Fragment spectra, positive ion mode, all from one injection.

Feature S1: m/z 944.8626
#1 (67.055,89) <C5H7+>
#2 (69.071,56) <C5H9+>
#3 (71.086,44) <C5H11+>
#4 (81.071,124) <C6H9+>
#5 (83.086,53) <C6H11+>
#6 (88.113,999)
#7 (95.086,119) <C7H11+>
#8 (109.102,60) <C8H13+>
#9 (601.518,103) <C39H69O4+>
#10 (645.582,89) <C42H77O4+>
#11 (647.595,116)
Result: The ion is C60H114NO6+. Likely class: Glycerolipids. Elutes at 13.6 min.

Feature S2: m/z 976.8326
#1 (69.071,316) <C5H9+>
#2 (71.086,289) <C5H11+>
#3 (79.055,516) <C6H7+>
#4 (81.071,779) <C6H9+>
#5 (83.086,311) <C6H11+>
#6 (91.055,999) <C7H7+>
#7 (93.071,504) <C7H9+>
#8 (95.086,788) <C7H11+>
#9 (105.070,551) <C8H9+>
#10 (109.102,351) <C8H13+>
#11 (119.086,583) <C9H11+>
#12 (121.101,399) <C9H13+>
#13 (131.086,404) <C10H11+>
#14 (133.102,434) <C10H13+>
#15 (203.180,350) <C15H23+>
#16 (627.535,301)
#17 (631.565,752)
#18 (655.567,646)
Result: The ion is C61H111NNaO6+. This ion alone may not settle the call. Elutes at 13.1 min.

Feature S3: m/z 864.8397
#1 (67.055,113) <C5H7+>
#2 (69.071,270) <C5H9+>
#3 (71.086,872) <C5H11+>
#4 (81.071,209) <C6H9+>
#5 (83.086,298) <C6H11+>
#6 (85.102,620) <C6H13+>
#7 (88.113,105)
#8 (95.086,249) <C7H11+>
#9 (97.102,248) <C7H13+>
#10 (289.087,100)
#11 (563.540,345) <C37H71O3+>
#12 (565.557,926) <C37H73O3+>
#13 (566.562,161)
#14 (577.519,252)
#15 (579.534,91) <C37H71O4+>
#16 (591.573,999) <C39H75O3+>
#17 (592.578,205)
#18 (605.552,101)
Result: The ion is C55H110NO5+. Likely class: Glycerolipids. Elutes at 13.9 min.

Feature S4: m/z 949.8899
#1 (67.055,104) <C5H7+>
#2 (69.071,94) <C5H9+>
#3 (71.086,47) <C5H11+>
#4 (74.097,43) <C4H12N+>
#5 (81.071,104) <C6H9+>
#6 (88.113,999) <C5H14N+>
#7 (89.116,50)
#8 (95.086,132) <C7H11+>
#9 (102.128,52) <C6H16N+>
#10 (881.751,49)
Result: The ion is C59H117N2O6+. This ion alone may not settle the call. Elutes at 14.0 min.

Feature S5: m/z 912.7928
#1 (67.055,510) <C5H7+>
#2 (69.071,399) <C5H9+>
#3 (71.086,273) <C5H11+>
#4 (79.055,310) <C6H7+>
#5 (81.071,861) <C6H9+>
#6 (83.086,352) <C6H11+>
#7 (91.055,367) <C7H7+>
#8 (93.071,389) <C7H9+>
#9 (95.086,999) <C7H11+>
#10 (105.070,321) <C8H9+>
#11 (107.086,286) <C8H11+>
#12 (109.102,426) <C8H13+>
#13 (119.086,262) <C9H11+>
#14 (121.102,403) <C9H13+>
#15 (203.180,263) <C15H23+>
#16 (591.533,721) <C38H71O4+>
#17 (613.521,325) <C40H69O4+>
#18 (625.519,288) <C41H69O4+>
Result: Likely formula C58H102O6 ([M+NH4]+, ion C58H106NO6+). Likely class: Glycerolipids. Elutes at 13.0 min.

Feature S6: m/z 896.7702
#1 (67.055,284) <C5H7+>
#2 (69.071,171) <C5H9+>
#3 (74.097,71)
#4 (79.055,115) <C6H7+>
#5 (81.071,446) <C6H9+>
#6 (83.086,151) <C6H11+>
#7 (93.070,131) <C7H9+>
#8 (95.086,326) <C7H11+>
#9 (97.102,77) <C7H13+>
#10 (107.086,104) <C8H11+>
#11 (109.102,213) <C8H13+>
#12 (121.102,141) <C9H13+>
#13 (135.118,76) <C10H15+>
#14 (597.490,87) <C39H65O4+>
#15 (599.504,401) <C39H67O4+>
#16 (600.507,122)
#17 (601.525,79) <C39H69O4+>
#18 (896.775,999) <precursor>
Result: The ion is C57H102NO6+. Likely class: Glycerolipids. Elutes at 13.4 min.

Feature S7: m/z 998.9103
#1 (69.071,185) <C5H9+>
#2 (79.055,193) <C6H7+>
#3 (81.071,626) <C6H9+>
#4 (83.086,179) <C6H11+>
#5 (85.102,158) <C6H13+>
#6 (88.113,411)
#7 (93.070,246) <C7H9+>
#8 (95.086,753) <C7H11+>
#9 (97.102,84) <C7H13+>
#10 (109.102,341) <C8H13+>
#11 (123.117,142) <C9H15+>
#12 (263.237,146) <C18H31O+>
#13 (599.504,674) <C39H67O4+>
#14 (701.646,999) <C46H85O4+>
#15 (702.645,290) <C45H84NO4+>
#16 (981.873,159)
#17 (982.895,80)
#18 (998.906,77) <precursor>
Result: The ion is C64H120NO6+. Likely class: Glycerolipids. Elutes at 13.9 min.

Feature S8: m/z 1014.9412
#1 (71.086,167) <C5H11+>
#2 (79.055,162) <C6H7+>
#3 (81.071,591) <C6H9+>
#4 (83.086,283) <C6H11+>
#5 (85.102,155) <C6H13+>
#6 (88.113,175)
#7 (93.071,180) <C7H9+>
#8 (95.086,684) <C7H11+>
#9 (97.102,215) <C7H13+>
#10 (109.102,281) <C8H13+>
#11 (121.101,175) <C9H13+>
#12 (135.117,139) <C10H15+>
#13 (601.519,999) <C39H69O4+>
#14 (715.662,743) <C47H87O4+>
#15 (716.662,127) <C46H86NO4+>
#16 (717.676,820) <C47H89O4+>
#17 (718.680,149)
#18 (1014.933,155)
Result: The ion is C65H124NO6+. Likely class: Glycerolipids. Elutes at 14.2 min.

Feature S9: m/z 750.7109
#1 (85.102,199) <C6H13+>
#2 (88.113,154)
#3 (102.128,999)
#4 (283.263,47) <C18H35O2+>
Result: Formula only (level 4): ion C51H92NO2+; adduct uncertain. Elutes at 13.2 min.

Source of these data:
Sample metadata: run type: pooled QC
Study: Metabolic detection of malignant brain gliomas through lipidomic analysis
